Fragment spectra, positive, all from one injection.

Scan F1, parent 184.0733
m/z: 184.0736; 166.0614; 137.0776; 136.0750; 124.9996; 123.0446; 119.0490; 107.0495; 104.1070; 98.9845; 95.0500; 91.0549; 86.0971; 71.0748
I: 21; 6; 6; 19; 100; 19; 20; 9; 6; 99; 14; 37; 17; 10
ann: C5H15NO4P+ (precursor); -; -; -; C2H6O4P+ (loss of C3H9N); -; -; -; C5H14NO+ (loss of HPO3); H4O4P+ (loss of C5H11N); -; -; C5H12N+ (loss of H3PO4); -
ID: C5H14NO4P, [M+H]+: Phosphocholine or an isomer (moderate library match). C[N+](C)(C)CCOP(=O)([O-])O. (Organic nitrogen compounds / Organonitrogen compounds). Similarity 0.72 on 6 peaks. Eluted at 16 s.

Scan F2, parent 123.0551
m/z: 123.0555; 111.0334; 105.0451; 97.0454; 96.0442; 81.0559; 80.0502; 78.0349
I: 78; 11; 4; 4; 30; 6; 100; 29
ann: C6H7N2O+ (precursor); -; C6H5N2+ (loss of H2O); -; C5H6NO+ (loss of HCN); -; C5H6N+ (loss of HNCO); -
ID: Nicotinamide, NC(=O)c1cccnc1; C6H6N2O, [M+H]+. No standard was run. Class: Pyridines and derivatives. Confidence 0.91. Eluted at 19 s.
Chance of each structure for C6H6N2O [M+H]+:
Nicotinamide, NC(=O)c1cccnc1 0.91
something else 0.09

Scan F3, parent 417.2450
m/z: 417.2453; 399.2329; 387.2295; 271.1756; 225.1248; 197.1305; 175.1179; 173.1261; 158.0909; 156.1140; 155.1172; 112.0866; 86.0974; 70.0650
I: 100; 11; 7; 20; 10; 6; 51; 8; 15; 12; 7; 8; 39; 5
ann: C17H33N6O6+ (precursor); C17H31N6O5+ (loss of H2O); -; C12H23N4O3+; C14H15N3+•; -; C6H15N4O2+; -; -; -; C8H15N2O+; C5H10N3+; -; C4H8N+
ID: Ion C17H33N6O6+, likely [M+H]+ of C17H32N6O6; structure open. Class: Polypeptides. Confidence 0.92. Eluted at 43 s.

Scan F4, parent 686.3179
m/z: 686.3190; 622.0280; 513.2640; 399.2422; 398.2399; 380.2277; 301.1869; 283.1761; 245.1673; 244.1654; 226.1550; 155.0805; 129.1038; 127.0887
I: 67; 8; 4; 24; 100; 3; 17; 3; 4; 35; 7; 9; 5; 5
ann: C29H48N7O10S+ (precursor); -; -; -; -; -; C13H25N4O4+; -; -; C11H22N3O3+; C11H20N3O2+; C7H11N2O2+; -; -
ID: Ion C29H48N7O10S+, likely [M+H]+ of C29H47N7O10S; structure open. Class: Polypeptides. Confidence 0.93. Eluted at 130 s.
Chance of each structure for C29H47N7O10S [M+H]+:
CSCCC(NC(C)=O)C(=O)NC(CC(=O)O)C(=O)N1CCCC1C(=O)NCC(=O)N1CCCC1C(=O)NC(CCCCN)C(=O)O (in silico) 0.21
something else 0.79

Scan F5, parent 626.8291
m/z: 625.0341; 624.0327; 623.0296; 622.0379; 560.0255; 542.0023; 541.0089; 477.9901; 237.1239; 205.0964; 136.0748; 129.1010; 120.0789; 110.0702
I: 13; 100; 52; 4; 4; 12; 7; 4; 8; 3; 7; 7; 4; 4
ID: No annotation. Eluted at 192 s.

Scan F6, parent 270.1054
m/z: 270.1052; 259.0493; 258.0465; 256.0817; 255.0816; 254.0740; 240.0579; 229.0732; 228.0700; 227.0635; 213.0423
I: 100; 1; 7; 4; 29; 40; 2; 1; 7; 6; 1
ann: C15H16N3S+ (precursor); -; -; -; C14H13N3S+•; C14H12N3S+ (loss of CH4); C13H10N3S+ (loss of C2H6); -; -; C13H11N2S+ (loss of C2H5N); -
ID: Ion formula C15H16N3S+; adduct and structure open. Confidence 1.00. Eluted at 216 s.
Chance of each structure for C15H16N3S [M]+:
tolonium, Cc1cc2nc3ccc(N(C)C)cc3[s+]c2cc1N 0.30
3-(dimethylamino)-7-(methylamino)phenothiazin-5-ium, CNc1ccc2nc3ccc(N(C)C)cc3[s+]c2c1 0.23
something else 0.47

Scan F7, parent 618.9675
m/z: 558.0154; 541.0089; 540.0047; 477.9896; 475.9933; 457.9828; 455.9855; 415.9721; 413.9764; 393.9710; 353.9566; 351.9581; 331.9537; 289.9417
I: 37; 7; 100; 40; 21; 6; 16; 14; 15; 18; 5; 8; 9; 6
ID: Unknown. Eluted at 217 s.

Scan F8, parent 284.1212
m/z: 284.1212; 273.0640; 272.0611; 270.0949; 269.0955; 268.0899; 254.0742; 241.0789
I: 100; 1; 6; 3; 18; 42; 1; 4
ann: C16H18N3S+ (precursor); -; -; -; -; C15H14N3S+ (loss of CH4); -; C14H13N2S+ (loss of C2H5N)
ID: Ion formula C16H18N3S+; adduct and structure open. Class: Benzothiazines. Confidence 0.99. Eluted at 224 s.

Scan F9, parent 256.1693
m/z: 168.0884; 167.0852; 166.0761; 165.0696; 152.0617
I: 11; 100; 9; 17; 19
ann: -; C13H11+ (loss of C4H11NO); -; -; C12H8+•
ID: Ion formula C17H22NO+; adduct and structure open. Class: Benzene and substituted derivatives. Confidence 1.00. Eluted at 242 s.

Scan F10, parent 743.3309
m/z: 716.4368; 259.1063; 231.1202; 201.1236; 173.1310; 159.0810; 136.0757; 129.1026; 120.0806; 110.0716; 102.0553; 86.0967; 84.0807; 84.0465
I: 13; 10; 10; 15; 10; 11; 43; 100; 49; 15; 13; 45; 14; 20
ann: -; -; -; C9H17N2O3+; -; -; C8H10NO+; C6H13N2O+; C8H10N+; -; C4H8NO2+; C5H12N+; C5H10N+; -
ID: Formula C38H43FN8O7 ([M+H]+), rings plus double bonds: 21. No structure assigned. Eluted at 282 s.

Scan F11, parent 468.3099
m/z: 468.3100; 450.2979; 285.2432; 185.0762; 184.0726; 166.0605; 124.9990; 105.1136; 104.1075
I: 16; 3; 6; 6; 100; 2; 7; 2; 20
ann: C22H47NO7P+ (precursor); -; C17H33O3+; -; C5H15NO4P+; -; C2H6O4P+; -; C5H14NO+
ID: Level 3: LPC 14:0 | C22H46NO7P | [M+H]+. Branching and the place of the chain on the backbone are not determined. Eluted at 341 s.

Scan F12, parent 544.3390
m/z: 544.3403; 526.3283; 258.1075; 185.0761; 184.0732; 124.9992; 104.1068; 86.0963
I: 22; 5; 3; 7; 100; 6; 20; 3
ann: C28H51NO7P+ (precursor); C28H49NO6P+ (loss of H2O); -; -; C5H15NO4P+; C2H6O4P+; C5H14NO+; -
ID: Level 3: LPC 20:4 | C28H50NO7P | [M+H]+. Double-bond position and branching are not determined. Eluted at 364 s.

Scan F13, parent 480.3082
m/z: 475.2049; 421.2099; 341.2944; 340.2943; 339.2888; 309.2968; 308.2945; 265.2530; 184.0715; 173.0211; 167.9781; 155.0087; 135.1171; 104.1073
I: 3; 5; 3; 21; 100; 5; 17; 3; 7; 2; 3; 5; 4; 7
ann: -; -; -; -; C21H39O3+; -; C20H38NO+; -; -; -; -; -; -; C5H14NO+
ID: Ion formula C23H47NO7P+; adduct and structure open. Class: Glycerophospholipids. Confidence 1.00. Eluted at 377 s.

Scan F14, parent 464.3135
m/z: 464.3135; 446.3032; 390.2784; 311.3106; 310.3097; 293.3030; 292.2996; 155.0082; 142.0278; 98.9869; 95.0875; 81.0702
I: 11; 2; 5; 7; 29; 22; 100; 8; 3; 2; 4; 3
ann: C23H47NO6P+ (precursor); -; C20H41NO4P+ (loss of C3H6O2); -; C20H40NO+; -; C20H38N+; -; -; -; -; -
ID: Ion C23H47NO6P+, likely [M+H]+ of C23H46NO6P; structure open. Class: Glycerophospholipids. Confidence 0.99. Eluted at 386 s.
Chance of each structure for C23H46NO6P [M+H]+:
CCCCCC=CCC=CCCCCCCCCNCCOP(=O)(O)OCC(O)CO (in silico) 0.14
something else 0.86

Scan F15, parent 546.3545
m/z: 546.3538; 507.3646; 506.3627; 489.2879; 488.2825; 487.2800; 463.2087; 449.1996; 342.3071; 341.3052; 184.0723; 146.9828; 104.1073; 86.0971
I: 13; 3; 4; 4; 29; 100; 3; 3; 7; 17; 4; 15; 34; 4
ann: C26H54NNaO7P+ (precursor); -; -; -; -; C23H45NaO7P+ (loss of C3H9N); -; -; -; C21H41O3+; -; -; C5H14NO+; C5H12N+
ID: LPC 18:0, C26H54NO7P, [M+Na]+ (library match). The spectrum gives chain length, not branching or attachment site. (lysophosphatidylcholine). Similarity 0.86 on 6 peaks. Eluted at 399 s.

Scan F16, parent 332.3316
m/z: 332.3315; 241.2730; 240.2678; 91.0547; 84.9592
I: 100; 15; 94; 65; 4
ann: C23H42N+ (precursor); -; C16H34N+ (loss of C7H8); C7H7+; -
ID: Benzyl-dimethyl-tetradecylammonium, CCCCCCCCCCCCCC[N+](C)(C)Cc1ccccc1 or a close isomer (C23H42N, [M]+). Class: Benzene and substituted derivatives. Confidence 0.97. Eluted at 401 s.
Chance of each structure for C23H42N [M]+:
Benzyl-dimethyl-tetradecylammonium, CCCCCCCCCCCCCC[N+](C)(C)Cc1ccccc1 0.97
something else 0.03

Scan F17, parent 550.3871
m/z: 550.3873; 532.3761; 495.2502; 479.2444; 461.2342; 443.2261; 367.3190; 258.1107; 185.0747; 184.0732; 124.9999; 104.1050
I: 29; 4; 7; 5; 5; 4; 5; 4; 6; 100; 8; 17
ann: C28H57NO7P+ (precursor); -; -; -; -; -; C23H43O3+; -; -; C5H15NO4P+; C2H6O4P+; -
ID: [M+H]+ of LPC 20:1, C28H56NO7P. Confidence 0.99. Eluted at 407 s.

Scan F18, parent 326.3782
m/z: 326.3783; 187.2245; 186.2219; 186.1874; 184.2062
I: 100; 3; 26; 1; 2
ann: C22H48N+ (precursor); -; C12H28N+; -; C12H26N+
ID: Didecyl-dimethylammonium, CCCCCCCCCC[N+](C)(C)CCCCCCCCCC or a close isomer (C22H48N, [M]+). Class: Organonitrogen compounds. Confidence 0.96. Eluted at 427 s.
Chance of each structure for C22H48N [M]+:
Didecyl-dimethylammonium, CCCCCCCCCC[N+](C)(C)CCCCCCCCCC 0.96
something else 0.04

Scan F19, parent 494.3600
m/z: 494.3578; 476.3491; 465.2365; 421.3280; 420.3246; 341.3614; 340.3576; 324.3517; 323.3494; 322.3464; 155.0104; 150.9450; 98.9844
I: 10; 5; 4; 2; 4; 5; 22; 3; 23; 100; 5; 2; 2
ann: C25H53NO6P+ (precursor); C25H51NO5P+ (loss of H2O); -; -; C22H47NO4P+ (loss of C3H6O2); -; C22H46NO+; -; -; C22H44N+; C3H8O5P+; -; -
ID: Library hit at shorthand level: LPE O-20:1 | C25H52NO6P | [M+H]+. Compound class: ether lysophosphatidylethanolamine. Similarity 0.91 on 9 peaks. Eluted at 434 s.

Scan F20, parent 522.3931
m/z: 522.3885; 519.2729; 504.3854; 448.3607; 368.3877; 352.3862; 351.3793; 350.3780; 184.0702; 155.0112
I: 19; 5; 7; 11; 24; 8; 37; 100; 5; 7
ann: C27H57NO6P+ (precursor); -; -; -; C24H50NO+; -; -; C24H48N+; -; -
ID: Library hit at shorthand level: LPE O-22:1 | C27H56NO6P | [M+H]+. Compound class: ether lysophosphatidylethanolamine. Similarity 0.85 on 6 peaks. Eluted at 462 s.

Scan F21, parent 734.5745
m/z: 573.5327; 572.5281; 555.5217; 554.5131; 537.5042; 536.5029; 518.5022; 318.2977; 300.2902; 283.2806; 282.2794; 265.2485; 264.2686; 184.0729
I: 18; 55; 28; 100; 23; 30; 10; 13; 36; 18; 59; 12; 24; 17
ann: -; -; -; C34H68NO4+; C38H65O+; C34H66NO3+; -; -; C18H38NO2+; -; C18H36NO+; -; C18H34N+; C9H12O4+•
ID: Ion C40H80NO10+, likely [M+H]+ of C40H79NO10; structure open. Class: Sphingolipids. Confidence 0.99. Eluted at 506 s.

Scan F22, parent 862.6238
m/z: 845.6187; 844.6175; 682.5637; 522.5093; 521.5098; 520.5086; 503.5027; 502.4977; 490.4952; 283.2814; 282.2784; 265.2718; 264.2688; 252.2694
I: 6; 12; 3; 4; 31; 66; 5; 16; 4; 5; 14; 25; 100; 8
ann: -; C46H86NO12+ (loss of H2O); C40H76NO7+; -; -; C34H66NO2+; -; C34H64NO+; -; -; C18H36NO+; -; C18H34N+; C17H34N+
ID: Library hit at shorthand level: Hex2Cer 18:1;O2/16:0 | C46H87NO13 | [M+H]+. Double-bond positions are not determined. Class: dihexosylceramide. Eluted at 512 s.

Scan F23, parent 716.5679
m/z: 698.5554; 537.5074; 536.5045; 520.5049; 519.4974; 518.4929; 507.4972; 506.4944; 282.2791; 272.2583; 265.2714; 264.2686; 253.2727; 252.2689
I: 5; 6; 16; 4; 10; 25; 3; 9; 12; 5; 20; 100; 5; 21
ann: C40H76NO8+ (loss of H2O); -; C34H66NO3+; -; -; C34H64NO2+; -; C33H64NO2+; C18H36NO+; C16H34NO2+; -; C18H34N+; -; C17H34N+
ID: Ion C40H78NO9+, likely [M+H]+ of C40H77NO9; structure open. Class: Sphingolipids. Confidence 1.00. Eluted at 521 s.

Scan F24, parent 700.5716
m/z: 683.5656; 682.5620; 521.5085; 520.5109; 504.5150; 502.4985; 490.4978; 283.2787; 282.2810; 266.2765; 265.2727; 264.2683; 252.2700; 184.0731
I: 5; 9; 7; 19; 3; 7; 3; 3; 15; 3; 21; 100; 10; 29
ann: -; C40H76NO7+ (loss of H2O); C38H65+; C34H66NO2+; -; C34H64NO+; -; -; -; -; -; C18H34N+; -; -
ID: HexCer 18:1;O2/16:0, C40H77NO8, [M+H]+; hexosylceramide by its class-specific fragments. Double-bond positions are not determined. Eluted at 529 s.

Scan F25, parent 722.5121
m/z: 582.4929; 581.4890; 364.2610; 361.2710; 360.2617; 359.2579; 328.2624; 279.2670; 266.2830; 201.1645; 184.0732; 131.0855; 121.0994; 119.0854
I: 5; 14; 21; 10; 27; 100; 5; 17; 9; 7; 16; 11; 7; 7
ann: -; -; C18H39NO4P+; -; -; C23H35O3+; C22H34NO+; C19H35O+; C18H36N+; C15H21+; C5H15NO4P+; C10H11+; -; C9H11+
ID: Ion formula C41H73NO7P+; adduct and structure open. Class: Glycerophospholipids. Confidence 1.00. Eluted at 535 s.

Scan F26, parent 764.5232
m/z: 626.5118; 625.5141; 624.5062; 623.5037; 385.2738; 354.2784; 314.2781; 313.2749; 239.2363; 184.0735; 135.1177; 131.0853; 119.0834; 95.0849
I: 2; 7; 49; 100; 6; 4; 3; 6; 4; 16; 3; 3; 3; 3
ann: -; -; -; C41H67O4+; C25H37O3+; -; -; C19H37O3+; -; C5H15NO4P+; -; -; -; -
ID: Ion formula C43H75NO8P+; adduct and structure open. Class: Glycerophospholipids. Confidence 0.99. Eluted at 536 s.

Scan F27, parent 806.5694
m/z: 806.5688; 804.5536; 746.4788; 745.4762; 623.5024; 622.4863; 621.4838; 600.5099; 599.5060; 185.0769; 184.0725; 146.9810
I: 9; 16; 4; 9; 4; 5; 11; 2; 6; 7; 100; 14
ann: C46H81NO8P+ (precursor); -; -; -; -; -; C34H70O7P+; -; -; -; C5H15NO4P+; -
ID: Ion C46H81NO8P+, likely [M+H]+ of C46H80NO8P; structure open. Class: Glycerophospholipids. Confidence 0.94. Eluted at 541 s.

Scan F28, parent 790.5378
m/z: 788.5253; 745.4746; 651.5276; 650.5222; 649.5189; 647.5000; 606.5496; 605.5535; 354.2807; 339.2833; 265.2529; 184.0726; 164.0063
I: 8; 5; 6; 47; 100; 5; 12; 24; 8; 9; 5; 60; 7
ann: -; -; -; -; C43H69O4+; -; -; C42H71NO+•; -; -; C18H33O+; C5H15NO4P+; -
ID: Ion formula C45H77NO8P+; adduct and structure open. Class: Glycerophospholipids. Confidence 1.00. Eluted at 542 s.

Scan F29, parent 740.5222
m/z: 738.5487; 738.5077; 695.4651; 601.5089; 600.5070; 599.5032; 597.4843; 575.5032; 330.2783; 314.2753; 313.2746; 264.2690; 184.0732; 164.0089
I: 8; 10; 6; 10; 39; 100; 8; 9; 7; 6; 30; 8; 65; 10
ann: -; -; C39H68O8P+ (loss of C2H7N); -; -; C39H67O4+; -; C37H67O4+; C22H36NO+; -; C19H37O3+; C18H34N+; C5H15NO4P+; -
ID: Ion formula C41H75NO8P+; adduct and structure open. Class: Glycerophospholipids. Confidence 1.00. Eluted at 542 s.

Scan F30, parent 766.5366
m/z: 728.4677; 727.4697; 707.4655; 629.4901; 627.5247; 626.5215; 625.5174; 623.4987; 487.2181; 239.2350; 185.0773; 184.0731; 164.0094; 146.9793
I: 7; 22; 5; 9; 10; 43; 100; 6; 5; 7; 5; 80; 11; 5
ann: -; -; C40H68O8P+ (loss of C3H9N); C36H70O6P+; -; -; C41H69O4+; C34H72O7P+; -; -; -; C5H15NO4P+; -; -
ID: Ion formula C43H77NO8P+; adduct and structure open. Class: Glycerophospholipids. Confidence 0.98. Eluted at 543 s.

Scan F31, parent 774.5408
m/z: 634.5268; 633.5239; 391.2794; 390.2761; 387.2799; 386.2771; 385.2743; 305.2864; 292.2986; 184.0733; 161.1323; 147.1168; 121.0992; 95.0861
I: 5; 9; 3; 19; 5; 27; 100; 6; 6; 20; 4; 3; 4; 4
ann: -; C43H69O3+; -; C20H41NO4P+; -; -; C25H37O3+; -; C20H38N+; C5H15NO4P+; -; -; -; C7H11+
ID: Ion formula C45H77NO7P+; adduct and structure open. Class: Glycerophospholipids. Confidence 1.00. Eluted at 548 s.

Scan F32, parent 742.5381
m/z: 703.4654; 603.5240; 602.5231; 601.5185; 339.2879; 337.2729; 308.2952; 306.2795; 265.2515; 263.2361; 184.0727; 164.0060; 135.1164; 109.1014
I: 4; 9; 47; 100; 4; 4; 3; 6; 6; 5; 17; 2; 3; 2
ann: -; -; -; C39H69O4+; -; C21H37O3+; -; C20H36NO+; C18H33O+; C18H31O+; C5H15NO4P+; -; -; -
ID: Ion formula C41H77NO8P+; adduct and structure open. Class: Glycerophospholipids. Confidence 1.00. Eluted at 549 s.

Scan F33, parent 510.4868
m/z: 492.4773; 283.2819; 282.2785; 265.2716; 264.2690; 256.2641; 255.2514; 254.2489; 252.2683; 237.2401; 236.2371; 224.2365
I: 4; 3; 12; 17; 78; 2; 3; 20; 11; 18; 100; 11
ann: -; -; C18H36NO+; -; C18H34N+; -; -; C16H32NO+; C17H34N+; -; C16H30N+; C15H30N+
ID: [M+H]+ of Cer 32:1;O2, C32H63NO3 (rule-based lipid annotation). Eluted at 550 s.

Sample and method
Sample origin: Homo sapiens
Acquired on: impact
Study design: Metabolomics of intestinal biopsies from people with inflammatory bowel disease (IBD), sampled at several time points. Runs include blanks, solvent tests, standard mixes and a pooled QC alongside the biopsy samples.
Run details: clinical group: inflammatory bowel disease; material: intestinal biopsy
